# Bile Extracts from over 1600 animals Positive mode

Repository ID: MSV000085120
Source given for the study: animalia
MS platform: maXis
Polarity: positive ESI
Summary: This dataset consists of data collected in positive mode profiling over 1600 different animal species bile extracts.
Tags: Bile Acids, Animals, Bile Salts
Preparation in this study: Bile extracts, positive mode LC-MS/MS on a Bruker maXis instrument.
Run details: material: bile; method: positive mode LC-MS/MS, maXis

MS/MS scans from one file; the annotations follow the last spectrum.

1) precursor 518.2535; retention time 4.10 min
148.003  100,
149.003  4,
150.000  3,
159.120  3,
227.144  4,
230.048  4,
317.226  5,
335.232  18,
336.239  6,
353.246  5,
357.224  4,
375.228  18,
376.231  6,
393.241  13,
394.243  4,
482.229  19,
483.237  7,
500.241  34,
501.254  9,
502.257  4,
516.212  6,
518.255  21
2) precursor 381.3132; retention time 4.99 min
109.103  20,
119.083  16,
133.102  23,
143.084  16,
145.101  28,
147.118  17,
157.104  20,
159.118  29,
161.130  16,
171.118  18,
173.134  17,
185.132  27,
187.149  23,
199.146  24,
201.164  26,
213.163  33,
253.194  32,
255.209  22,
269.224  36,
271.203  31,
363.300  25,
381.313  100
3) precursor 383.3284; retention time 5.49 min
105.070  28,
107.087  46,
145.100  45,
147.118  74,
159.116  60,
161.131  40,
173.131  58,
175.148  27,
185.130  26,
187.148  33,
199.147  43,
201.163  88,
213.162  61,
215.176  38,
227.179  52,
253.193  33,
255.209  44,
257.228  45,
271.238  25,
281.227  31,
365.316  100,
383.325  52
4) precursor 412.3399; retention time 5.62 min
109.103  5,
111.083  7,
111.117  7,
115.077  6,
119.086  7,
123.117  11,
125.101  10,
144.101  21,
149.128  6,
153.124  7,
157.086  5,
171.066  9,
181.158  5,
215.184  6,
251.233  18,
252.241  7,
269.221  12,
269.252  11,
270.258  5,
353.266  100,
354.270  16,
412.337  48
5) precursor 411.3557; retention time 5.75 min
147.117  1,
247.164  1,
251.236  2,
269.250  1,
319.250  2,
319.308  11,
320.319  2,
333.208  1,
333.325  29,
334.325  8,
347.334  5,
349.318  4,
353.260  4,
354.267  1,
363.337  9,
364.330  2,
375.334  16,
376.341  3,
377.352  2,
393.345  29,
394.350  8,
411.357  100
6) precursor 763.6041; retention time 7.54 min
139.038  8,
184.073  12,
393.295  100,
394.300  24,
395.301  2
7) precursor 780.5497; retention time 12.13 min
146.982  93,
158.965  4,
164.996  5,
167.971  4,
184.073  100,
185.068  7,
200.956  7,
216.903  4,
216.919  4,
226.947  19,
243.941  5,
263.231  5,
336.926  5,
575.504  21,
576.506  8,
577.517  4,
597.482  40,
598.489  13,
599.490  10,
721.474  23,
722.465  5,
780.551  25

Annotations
1 (518.2535): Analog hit: Taurodeoxycholic acid | CC(CCC(=O)NCCS(=O)(=O)O)C1CCC2C3CCC4CC(O)CCC4(C)C3CC(O)C12C | [M+Na]+ | delta -4.0313 | -H4. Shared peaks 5, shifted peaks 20. Ion C26H41NNaO6S+, neutral C26H41NO6S. The link is tentative.
Fragment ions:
- m/z 149.003 C6H6NaOS+
- m/z 335.232 C22H32NaO+
- m/z 500.241 C26H39NNaO5S+ (loss of H2O)
- m/z 518.255 precursor
2 (381.3132): Composition C27H41O+; not identified further. Possibly formed in the source.
Fragment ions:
- m/z 133.102 C10H13+
- m/z 143.084 C11H11+
- m/z 145.101 C11H13+
- m/z 147.118 C11H15+
- m/z 159.118 C12H15+
- m/z 171.118 C13H15+
- m/z 173.134 C13H17+
- m/z 185.132 C14H17+
- m/z 187.149 C14H19+
- m/z 199.146 C15H19+
- m/z 201.164 C15H21+
- m/z 213.163 C16H21+
- m/z 253.194 C19H25+
- m/z 255.209 C19H27+
- m/z 269.224 C20H29+
- m/z 271.203 C19H27O+
- m/z 363.300 C27H39+ (loss of H2O)
- m/z 381.313 precursor
3 (383.3284): Tentative: zymosterone (C27H42O, [M+H]+), CC(C)=CCCC(C)C1CCC2C3=C(CCC21C)C1(C)CCC(=O)CC1CC3, or a close isomer. Belongs to Steroids and steroid derivatives.
Fragment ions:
- m/z 105.070 C8H9+
- m/z 107.087 C8H11+
- m/z 145.100 C11H13+
- m/z 147.118 C11H15+
- m/z 159.116 C12H15+
- m/z 161.131 C12H17+
- m/z 173.131 C13H17+
- m/z 175.148 C13H19+
- m/z 187.148 C14H19+
- m/z 199.147 C15H19+
- m/z 201.163 C15H21+
- m/z 213.162 C16H21+
- m/z 253.193 C19H25+
- m/z 255.209 C19H27+
- m/z 281.227 C21H29+
- m/z 365.316 C27H41+ (loss of H2O)
4 (412.3399): Composition C24H46NO4+; not identified further. Confidence 0.92.
Fragment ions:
- m/z 111.117 C8H15+
- m/z 115.077 C6H11O2+
- m/z 119.086 C9H11+
- m/z 123.117 C9H15+
- m/z 144.101 C7H14NO2+
- m/z 157.086 C8H13O3+
- m/z 171.066 C8H11O4+
- m/z 181.158 C12H21O+
- m/z 353.266 C21H37O4+ (loss of C3H9N)
- m/z 412.337 precursor
5 (411.3557): Best ion formula, uncertain: C24H47N2O3+.
Fragment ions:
- m/z 147.117 C11H15+
- m/z 251.236 C17H31O+
- m/z 319.308 C21H39N2+ (loss of C3H8O3)
- m/z 333.325 C22H41N2+ (loss of C2H6O3)
- m/z 349.318 C22H41N2O+ (loss of C2H6O2)
- m/z 363.337 C23H43N2O+ (loss of CH4O2)
- m/z 375.334 C24H43N2O+ (loss of 2 H2O)
- m/z 393.345 C24H45N2O2+ (loss of H2O)
- m/z 411.357 precursor
6 (763.6041): Composition C44H84NaO8+; not identified further.
Fragment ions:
- m/z 393.295 C22H42NaO4+
7 (780.5497): Composition C42H80NNaO8P+; not identified further. Class: Glycerophospholipids. Confidence 0.97.
Fragment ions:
- m/z 263.231 C16H32NaO+
- m/z 721.474 C39H71NaO8P+ (loss of C3H9N)
- m/z 722.465 C38H70NNaO8P+ (loss of C4H10)
- m/z 780.551 precursor
